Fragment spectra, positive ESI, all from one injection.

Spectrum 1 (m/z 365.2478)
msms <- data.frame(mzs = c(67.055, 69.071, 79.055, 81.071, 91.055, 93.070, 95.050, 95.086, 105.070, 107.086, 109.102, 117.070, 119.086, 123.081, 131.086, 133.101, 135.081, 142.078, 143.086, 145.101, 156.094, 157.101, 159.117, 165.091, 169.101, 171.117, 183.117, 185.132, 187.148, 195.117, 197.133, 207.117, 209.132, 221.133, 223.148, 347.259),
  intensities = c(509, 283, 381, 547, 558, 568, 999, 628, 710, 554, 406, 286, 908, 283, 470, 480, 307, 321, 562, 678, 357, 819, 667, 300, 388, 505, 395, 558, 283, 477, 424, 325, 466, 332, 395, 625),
  assignment = c("C5H7+", "C5H9+", "C6H7+", "C6H9+", "C7H7+", "C7H9+", "C6H7O+", "C7H11+", "C8H9+", "C8H11+", "C8H13+", "C9H9+", "C9H11+", "C8H11O+", "C10H11+", "C10H13+", "C9H11O+", "C11H10+•", "C11H11+", "C11H13+", "C12H12+•", "C12H13+", "C12H15+", "C10H13O2+", "C13H13+", "C13H15+", "C14H15+", "C14H17+", "C14H19+", "C15H15+", "C15H17+", "C16H15+", "C16H17+", "C17H17+", "C17H19+", NA))
ID: Ion formula C25H33O2+; adduct and structure open. Collision energy 27.5.

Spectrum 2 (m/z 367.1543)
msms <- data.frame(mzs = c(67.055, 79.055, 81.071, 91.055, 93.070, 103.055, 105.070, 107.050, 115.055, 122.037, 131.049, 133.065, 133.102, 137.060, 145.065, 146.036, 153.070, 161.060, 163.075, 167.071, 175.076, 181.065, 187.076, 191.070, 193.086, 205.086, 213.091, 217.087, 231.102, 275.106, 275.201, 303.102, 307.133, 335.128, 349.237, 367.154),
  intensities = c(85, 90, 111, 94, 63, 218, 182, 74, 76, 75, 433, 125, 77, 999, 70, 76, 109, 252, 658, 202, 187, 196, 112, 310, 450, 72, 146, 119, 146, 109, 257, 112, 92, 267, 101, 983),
  assignment = c("C5H7+", "C6H7+", "C6H9+", "C7H7+", "C7H9+", "C8H7+", "C8H9+", "C7H7O+", "C9H7+", NA, "C9H7O+", "C9H9O+", "C10H13+", "C8H9O2+", "C10H9O+", NA, "C12H9+", "C10H9O2+", "C10H11O2+", "C9H11O3+", "C11H11O2+", "C13H9O+", "C12H11O2+", "C11H11O3+", "C11H13O3+", "C12H13O3+", "C14H13O2+", "C13H13O3+", "C14H15O3+", NA, NA, "C20H15O3+ (loss of C2H8O2)", "C20H19O3+ (loss of C2H4O2)", "C21H19O4+ (loss of CH4O)", NA, "C22H23O5+ (precursor)"))
ID: Ion formula C22H23O5+; adduct and structure open. Collision energy 27.5.
Chance of each structure: COc1cc(C=CC(O)C=CC=Cc2cc(OC)c(O)c(OC)c2)ccc1O as [M+H-H2O]+ (in silico) 6% | Cyclovalone, COc1cc(C=C2CCCC(=Cc3ccc(O)c(OC)c3)C2=O)ccc1O as [M+H]+ 6% | other 88%

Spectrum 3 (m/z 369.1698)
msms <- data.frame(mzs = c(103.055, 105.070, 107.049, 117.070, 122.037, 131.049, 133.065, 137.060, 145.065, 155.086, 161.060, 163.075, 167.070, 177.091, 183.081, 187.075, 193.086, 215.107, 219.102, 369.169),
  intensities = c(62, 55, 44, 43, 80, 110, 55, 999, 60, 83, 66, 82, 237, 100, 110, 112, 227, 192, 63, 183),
  assignment = c("C8H7+", "C8H9+", "C7H7O+", "C9H9+", NA, "C9H7O+", "C9H9O+", "C8H9O2+", "C10H9O+", "C12H11+", "C10H9O2+", "C10H11O2+", "C9H11O3+", "C11H13O2+", "C13H11O+", "C12H11O2+", "C11H13O3+", "C14H15O2+", "C13H15O3+", "C22H25O5+ (precursor)"))
ID: Ion formula C22H25O5+; adduct and structure open. Collision energy 27.5.

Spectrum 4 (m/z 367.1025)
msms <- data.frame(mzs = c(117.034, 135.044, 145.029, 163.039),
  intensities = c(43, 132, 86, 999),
  assignment = c("C8H5O+", "C8H7O2+", "C9H5O2+", "C9H7O3+"))
ID: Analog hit: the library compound | O=C(C=Cc1ccc(O)c(O)c1)OC1C(O)C=C(C(=O)O)OC1C(O)CO | [M+H]+ | delta -15.9949 | -O. Likely C17H18O9, observed as [M+H]+. Most simply one oxygen fewer (a deoxy form), position undetermined. Collision energy 27.5.

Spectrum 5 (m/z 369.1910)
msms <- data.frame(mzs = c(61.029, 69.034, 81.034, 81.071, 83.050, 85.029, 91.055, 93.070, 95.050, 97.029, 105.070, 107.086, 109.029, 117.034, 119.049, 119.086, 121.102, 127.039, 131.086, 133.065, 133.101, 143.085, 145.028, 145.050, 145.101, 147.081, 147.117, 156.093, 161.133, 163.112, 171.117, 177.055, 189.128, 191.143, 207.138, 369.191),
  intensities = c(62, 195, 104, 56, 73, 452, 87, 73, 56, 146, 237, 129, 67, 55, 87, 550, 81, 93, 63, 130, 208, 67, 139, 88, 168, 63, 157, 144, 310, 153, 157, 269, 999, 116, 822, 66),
  assignment = c("C2H5O2+", "C4H5O+", "C5H5O+", "C6H9+", "C5H7O+", "C4H5O2+", "C7H7+", "C7H9+", "C6H7O+", "C5H5O2+", "C8H9+", "C8H11+", "C6H5O2+", "C8H5O+", "C8H7O+", "C9H11+", "C9H13+", "C6H7O3+", "C10H11+", "C9H9O+", "C10H13+", "C11H11+", "C9H5O2+", "C6H9O4+", "C11H13+", "C10H11O+", "C11H15+", "C12H12+•", "C12H17+", "C11H15O+", "C13H15+", "C10H9O3+", "C13H17O+", "C13H19O+", "C13H19O2+", "C19H29O7+ (precursor)"))
ID: Ion formula C19H29O7+; adduct and structure open. Collision energy 27.5.

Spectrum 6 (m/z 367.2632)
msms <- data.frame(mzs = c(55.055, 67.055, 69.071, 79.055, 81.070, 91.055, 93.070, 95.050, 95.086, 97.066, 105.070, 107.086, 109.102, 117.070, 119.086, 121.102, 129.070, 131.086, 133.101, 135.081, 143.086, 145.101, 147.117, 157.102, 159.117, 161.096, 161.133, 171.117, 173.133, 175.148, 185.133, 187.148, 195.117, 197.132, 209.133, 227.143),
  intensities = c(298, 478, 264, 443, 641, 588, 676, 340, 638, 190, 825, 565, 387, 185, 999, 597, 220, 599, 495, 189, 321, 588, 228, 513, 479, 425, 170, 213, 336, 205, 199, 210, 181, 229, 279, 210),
  assignment = c("C4H7+", "C5H7+", "C5H9+", "C6H7+", "C6H9+", "C7H7+", "C7H9+", "C6H7O+", "C7H11+", "C6H9O+", "C8H9+", "C8H11+", "C8H13+", "C9H9+", "C9H11+", "C9H13+", "C10H9+", "C10H11+", "C10H13+", "C9H11O+", "C11H11+", "C11H13+", "C11H15+", "C12H13+", "C12H15+", "C11H13O+", "C12H17+", "C13H15+", "C13H17+", "C13H19+", "C14H17+", "C14H19+", "C15H15+", "C15H17+", "C16H17+", NA))
ID: Ion formula C25H35O2+; adduct and structure open. Collision energy 27.5.
Chance of each structure: CC(C=O)=CC=CC=C(C)C=CC=C(C)C=CC1C(C)=CC(O)CC1(C)C as [M+H]+ 19% | CC(C=O)=CC=CC=C(C)C=CC=C(C)C=CC1(O)C(C)(C)CCCC1(C)O as [M+H-H2O]+ 8% | other 73%

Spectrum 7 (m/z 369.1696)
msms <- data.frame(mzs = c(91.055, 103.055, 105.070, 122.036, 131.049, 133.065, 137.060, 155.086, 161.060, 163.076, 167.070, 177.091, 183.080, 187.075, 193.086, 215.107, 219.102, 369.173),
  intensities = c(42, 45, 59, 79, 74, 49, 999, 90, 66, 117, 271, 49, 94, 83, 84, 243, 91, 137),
  assignment = c("C7H7+", "C8H7+", "C8H9+", NA, "C9H7O+", "C9H9O+", "C8H9O2+", "C12H11+", "C10H9O2+", "C10H11O2+", "C9H11O3+", "C11H13O2+", "C13H11O+", "C12H11O2+", "C11H13O3+", "C14H15O2+", "C13H15O3+", "C22H25O5+ (precursor)"))
ID: Ion formula C22H25O5+; adduct and structure open. Collision energy 27.5.

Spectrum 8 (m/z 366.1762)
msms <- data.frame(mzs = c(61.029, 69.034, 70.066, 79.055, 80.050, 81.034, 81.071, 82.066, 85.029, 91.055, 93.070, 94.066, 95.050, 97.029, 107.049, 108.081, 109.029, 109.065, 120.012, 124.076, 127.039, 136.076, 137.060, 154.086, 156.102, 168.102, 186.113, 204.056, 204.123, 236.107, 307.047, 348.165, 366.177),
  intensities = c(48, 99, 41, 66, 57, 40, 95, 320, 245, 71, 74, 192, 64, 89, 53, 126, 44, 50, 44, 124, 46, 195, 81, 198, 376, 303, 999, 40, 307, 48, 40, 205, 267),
  assignment = c("C2H5O2+", "C4H5O+", "C4H8N+", "C6H7+", "C5H6N+", "C5H5O+", "C6H9+", "C5H8N+", "C4H5O2+", "C7H7+", "C7H9+", "C6H8N+", "C6H7O+", "C5H5O2+", "C7H7O+", "C7H10N+", "C6H5O2+", "C7H9O+", NA, "C7H10NO+", "C6H7O3+", "C8H10NO+", "C8H9O2+", "C8H12NO2+", "C8H14NO2+", "C9H14NO2+", "C9H16NO3+", NA, "C9H18NO4+", NA, NA, "C15H26NO8+ (loss of H2O)", "C15H28NO9+ (precursor)"))
ID: C15H28NO9+; most likely C15H27NO9 as [M+H]+. No structure assigned. Collision energy 27.5.

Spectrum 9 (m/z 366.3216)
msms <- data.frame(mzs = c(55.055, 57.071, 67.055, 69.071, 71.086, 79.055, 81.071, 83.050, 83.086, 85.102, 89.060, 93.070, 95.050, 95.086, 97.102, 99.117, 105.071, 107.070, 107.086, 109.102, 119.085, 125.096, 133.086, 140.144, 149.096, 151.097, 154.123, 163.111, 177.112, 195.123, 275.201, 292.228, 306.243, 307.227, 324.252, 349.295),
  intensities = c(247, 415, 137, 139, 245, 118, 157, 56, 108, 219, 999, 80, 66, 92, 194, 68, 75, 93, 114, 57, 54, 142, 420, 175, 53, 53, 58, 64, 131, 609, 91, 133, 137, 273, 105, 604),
  assignment = c("C4H7+", "C4H9+", "C5H7+", "C5H9+", "C5H11+", "C6H7+", "C6H9+", "C5H7O+", "C6H11+", "C6H13+", NA, "C7H9+", "C6H7O+", "C7H11+", "C7H13+", "C7H15+", "C8H9+", "C4H11O3+", "C8H11+", "C8H13+", "C9H11+", "C8H13O+", NA, NA, "C10H13O+", "C6H15O4+", "C9H16NO+", "C11H15O+", NA, "C8H19O5+", NA, NA, NA, NA, NA, "C19H41O5+ (loss of NH3)"))
ID: C19H44NO5+; most likely C19H40O5 as [M+NH4]+. No structure assigned. Collision energy 27.5.
Chance of each structure for C19H40O5 [M+NH4]+: 2-[2-[2-(2-undecoxyethoxy)ethoxy]ethoxy]ethanol, CCCCCCCCCCCOCCOCCOCCOCCO 50% | 2-[2-[2-[2-(9-methyldecoxy)ethoxy]ethoxy]ethoxy]ethanol, CC(C)CCCCCCCCOCCOCCOCCOCCO 4% | other 46%

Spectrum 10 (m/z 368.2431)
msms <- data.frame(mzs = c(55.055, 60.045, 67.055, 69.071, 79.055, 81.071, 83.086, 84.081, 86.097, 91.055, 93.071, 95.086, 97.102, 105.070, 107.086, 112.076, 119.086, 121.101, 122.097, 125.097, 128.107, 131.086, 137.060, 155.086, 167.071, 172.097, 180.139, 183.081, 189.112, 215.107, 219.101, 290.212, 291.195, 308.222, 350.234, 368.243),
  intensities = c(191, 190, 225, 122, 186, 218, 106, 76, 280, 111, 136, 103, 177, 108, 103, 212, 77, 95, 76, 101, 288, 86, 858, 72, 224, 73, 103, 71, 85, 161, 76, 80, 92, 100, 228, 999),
  assignment = c("C4H7+", "C2H6NO+", "C5H7+", "C5H9+", "C6H7+", "C6H9+", "C6H11+", "C5H10N+", "C5H12N+", "C7H7+", "C7H9+", "C7H11+", "C7H13+", "C8H9+", "C8H11+", "C6H10NO+", "C9H11+", "C9H13+", "C8H12N+", "C8H13O+", "C7H14NO+", "C10H11+", "C8H9O2+", "C12H11+", "C9H11O3+", "C8H14NO3+", "C11H18NO+", "C13H11O+", "C9H17O4+", NA, NA, "C18H28NO2+ (loss of C2H6O3)", NA, "C18H30NO3+ (loss of C2H4O2)", "C20H32NO4+ (loss of H2O)", "C20H34NO5+ (precursor)"))
ID: Ion formula C20H34NO5+; adduct and structure open. Collision energy 27.5.

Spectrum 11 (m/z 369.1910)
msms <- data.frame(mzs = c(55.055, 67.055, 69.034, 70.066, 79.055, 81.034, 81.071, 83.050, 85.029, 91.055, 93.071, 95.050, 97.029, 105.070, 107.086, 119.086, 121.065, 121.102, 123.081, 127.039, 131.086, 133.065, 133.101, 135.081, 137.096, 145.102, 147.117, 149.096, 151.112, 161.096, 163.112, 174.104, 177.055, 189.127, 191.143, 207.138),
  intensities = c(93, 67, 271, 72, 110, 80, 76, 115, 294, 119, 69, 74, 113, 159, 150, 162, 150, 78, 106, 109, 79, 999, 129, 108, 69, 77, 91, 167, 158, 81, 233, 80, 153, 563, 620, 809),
  assignment = c("C4H7+", "C5H7+", "C4H5O+", NA, "C6H7+", "C5H5O+", "C6H9+", "C5H7O+", "C4H5O2+", "C7H7+", "C7H9+", "C6H7O+", "C5H5O2+", "C8H9+", "C8H11+", "C9H11+", "C8H9O+", "C9H13+", "C8H11O+", "C6H7O3+", "C10H11+", "C9H9O+", "C10H13+", "C9H11O+", "C9H13O+", "C11H13+", "C11H15+", "C10H13O+", "C10H15O+", "C11H13O+", "C11H15O+", NA, "C10H9O3+", "C13H17O+", "C13H19O+", "C13H19O2+"))
ID: Ion formula C19H29O7+; adduct and structure open. Collision energy 27.5.

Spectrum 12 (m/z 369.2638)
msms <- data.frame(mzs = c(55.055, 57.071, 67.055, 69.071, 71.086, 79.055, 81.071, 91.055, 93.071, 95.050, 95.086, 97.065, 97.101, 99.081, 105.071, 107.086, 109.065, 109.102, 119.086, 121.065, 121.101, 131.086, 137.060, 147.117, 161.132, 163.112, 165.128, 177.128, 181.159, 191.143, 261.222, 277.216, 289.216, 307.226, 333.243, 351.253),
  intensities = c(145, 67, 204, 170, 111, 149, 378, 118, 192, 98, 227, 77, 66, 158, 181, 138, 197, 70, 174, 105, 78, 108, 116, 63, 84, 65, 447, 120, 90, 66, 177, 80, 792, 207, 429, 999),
  assignment = c("C4H7+", "C4H9+", "C5H7+", "C5H9+", "C5H11+", "C6H7+", "C6H9+", "C7H7+", "C7H9+", "C6H7O+", "C7H11+", "C6H9O+", "C7H13+", "C6H11O+", "C8H9+", "C8H11+", "C7H9O+", "C8H13+", "C9H11+", "C8H9O+", "C9H13+", "C10H11+", "C8H9O2+", "C11H15+", "C12H17+", "C11H15O+", "C11H17O+", "C12H17O+", "C12H21O+", "C13H19O+", "C18H29O+", NA, "C19H29O2+ (loss of C2H8O3)", "C19H31O3+ (loss of C2H6O2)", "C21H33O3+ (loss of 2 H2O)", "C21H35O4+ (loss of H2O)"))
ID: Ion formula C21H37O5+; adduct and structure open. Collision energy 27.5.

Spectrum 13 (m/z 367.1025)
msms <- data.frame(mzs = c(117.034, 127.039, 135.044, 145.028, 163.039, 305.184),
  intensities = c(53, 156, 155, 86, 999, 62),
  assignment = c("C8H5O+", "C6H7O3+", "C8H7O2+", "C9H5O2+", "C9H7O3+", NA))
ID: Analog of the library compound (O=C(C=Cc1ccc(O)c(O)c1)OC1C(O)C=C(C(=O)O)OC1C(O)CO); mass difference -15.9949, -O. That gives C17H18O9 ([M+H]+). The link is tentative. Collision energy 27.5.

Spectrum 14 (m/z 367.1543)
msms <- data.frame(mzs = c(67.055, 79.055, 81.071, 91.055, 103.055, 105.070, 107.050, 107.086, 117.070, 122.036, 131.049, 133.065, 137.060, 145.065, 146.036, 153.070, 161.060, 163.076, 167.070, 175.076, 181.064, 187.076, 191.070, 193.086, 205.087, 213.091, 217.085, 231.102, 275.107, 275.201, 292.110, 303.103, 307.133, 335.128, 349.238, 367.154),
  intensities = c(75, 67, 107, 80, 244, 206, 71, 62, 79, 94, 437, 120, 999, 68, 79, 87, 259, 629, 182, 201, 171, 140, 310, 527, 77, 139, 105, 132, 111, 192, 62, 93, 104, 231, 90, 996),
  assignment = c("C5H7+", "C6H7+", "C6H9+", "C7H7+", "C8H7+", "C8H9+", "C7H7O+", "C8H11+", "C9H9+", NA, "C9H7O+", "C9H9O+", "C8H9O2+", "C10H9O+", NA, "C12H9+", "C10H9O2+", "C10H11O2+", "C9H11O3+", "C11H11O2+", "C13H9O+", "C12H11O2+", "C11H11O3+", "C11H13O3+", "C12H13O3+", "C14H13O2+", NA, "C14H15O3+", "C19H15O2+ (loss of C3H8O3)", NA, NA, "C20H15O3+ (loss of C2H8O2)", "C20H19O3+ (loss of C2H4O2)", "C21H19O4+ (loss of CH4O)", NA, "C22H23O5+ (precursor)"))
ID: Ion formula C22H23O5+; adduct and structure open. Collision energy 27.5.

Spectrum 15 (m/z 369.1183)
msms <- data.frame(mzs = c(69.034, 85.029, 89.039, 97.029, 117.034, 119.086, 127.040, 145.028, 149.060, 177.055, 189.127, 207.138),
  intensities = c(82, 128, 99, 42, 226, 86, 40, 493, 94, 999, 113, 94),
  assignment = c(NA, NA, "C7H5+", NA, "C8H5O+", NA, NA, "C9H5O2+", "C9H9O2+", "C10H9O3+", NA, NA))
ID: [M+H]+ of C17H20O9. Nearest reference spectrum 4-Feruloylquinic acid, COc1cc(C=CC(=O)OC2C(O)CC(O)(C(=O)O)CC2O)ccc1O; the fit is partial, so an isomer is as likely. The isomer 3-O-Feruloylquinic acid (COc1cc(C=CC(=O)OC2CC(O)(C(=O)O)CC(O)C2O)ccc1O) fits about as well. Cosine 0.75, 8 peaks. Collision energy 27.5.

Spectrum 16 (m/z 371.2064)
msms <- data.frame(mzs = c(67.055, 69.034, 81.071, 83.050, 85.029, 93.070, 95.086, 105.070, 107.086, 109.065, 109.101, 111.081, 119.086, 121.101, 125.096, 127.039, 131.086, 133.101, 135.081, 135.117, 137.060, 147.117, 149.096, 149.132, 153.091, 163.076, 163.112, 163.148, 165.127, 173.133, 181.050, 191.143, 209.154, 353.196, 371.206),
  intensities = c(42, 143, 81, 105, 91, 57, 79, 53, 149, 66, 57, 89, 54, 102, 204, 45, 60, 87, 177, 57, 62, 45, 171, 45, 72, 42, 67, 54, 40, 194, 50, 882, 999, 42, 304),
  assignment = c(NA, NA, "C6H9+", "C5H7O+", "C4H5O2+", "C7H9+", "C7H11+", "C8H9+", "C8H11+", "C7H9O+", "C8H13+", "C7H11O+", "C9H11+", "C9H13+", "C8H13O+", "C6H7O3+", "C10H11+", "C10H13+", "C9H11O+", "C10H15+", NA, "C11H15+", "C10H13O+", "C11H17+", "C9H13O2+", NA, NA, "C12H19+", NA, "C13H17+", NA, "C13H19O+", "C13H21O2+", NA, "C19H31O7+ (precursor)"))
ID: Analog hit: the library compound | CC(=O)CCC1=C(C)C(OC2OC(CO)C(O)C(O)C2O)C(O)CC1(C)C | [M+H]+ | delta -18.0106 | -H2O. Ion formula C19H31O7+. Likely change: water lost: an anhydro form, or an in-source dehydration ion of the same compound. Treat the relationship as a lead only. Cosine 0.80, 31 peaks. Collision energy 27.5.

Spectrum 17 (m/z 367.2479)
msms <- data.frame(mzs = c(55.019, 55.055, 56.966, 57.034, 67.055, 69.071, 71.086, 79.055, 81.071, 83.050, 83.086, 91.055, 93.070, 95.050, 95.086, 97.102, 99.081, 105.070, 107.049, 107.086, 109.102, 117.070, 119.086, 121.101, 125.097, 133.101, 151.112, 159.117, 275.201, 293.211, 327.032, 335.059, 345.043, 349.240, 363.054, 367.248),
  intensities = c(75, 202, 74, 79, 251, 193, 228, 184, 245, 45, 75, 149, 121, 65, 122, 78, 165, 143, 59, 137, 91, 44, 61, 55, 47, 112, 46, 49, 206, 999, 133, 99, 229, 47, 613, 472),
  assignment = c("C3H3O+", "C4H7+", NA, "C3H5O+", "C5H7+", "C5H9+", "C5H11+", "C6H7+", "C6H9+", "C5H7O+", "C6H11+", "C7H7+", "C7H9+", "C6H7O+", "C7H11+", "C7H13+", "C6H11O+", "C8H9+", "C7H7O+", "C8H11+", "C8H13+", "C9H9+", "C9H11+", "C9H13+", "C8H13O+", "C10H13+", "C10H15O+", "C12H15+", "C18H27O2+ (loss of C3H8O3)", "C18H29O3+ (loss of C3H6O2)", NA, NA, NA, NA, NA, "C21H35O5+ (precursor)"))
ID: Ion formula C21H35O5+; adduct and structure open. Collision energy 27.5.

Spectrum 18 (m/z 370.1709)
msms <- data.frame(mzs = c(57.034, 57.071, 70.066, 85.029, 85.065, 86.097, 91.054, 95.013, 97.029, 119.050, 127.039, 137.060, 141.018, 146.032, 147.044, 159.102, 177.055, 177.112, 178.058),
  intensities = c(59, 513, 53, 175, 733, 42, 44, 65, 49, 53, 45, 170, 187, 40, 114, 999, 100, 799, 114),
  assignment = c("C3H5O+", "C4H9+", NA, "C4H5O2+", "C5H9O+", NA, "C7H7+", "C5H3O2+", "C5H5O2+", "C8H7O+", "C6H7O3+", "C8H9O2+", "C6H5O4+", NA, "C9H7O2+", "C8H15O3+", "C10H9O3+", "C8H17O4+", NA))
ID: C14H28NO10+; most likely C14H24O10 as [M+NH4]+. No structure assigned. Collision energy 27.5.

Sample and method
Source given for the study: Musa balbisiana
Acquired on: Q Exactive
Dataset: Reference metabolome of Musa balbisiana, several tissues, redundant spectra removed
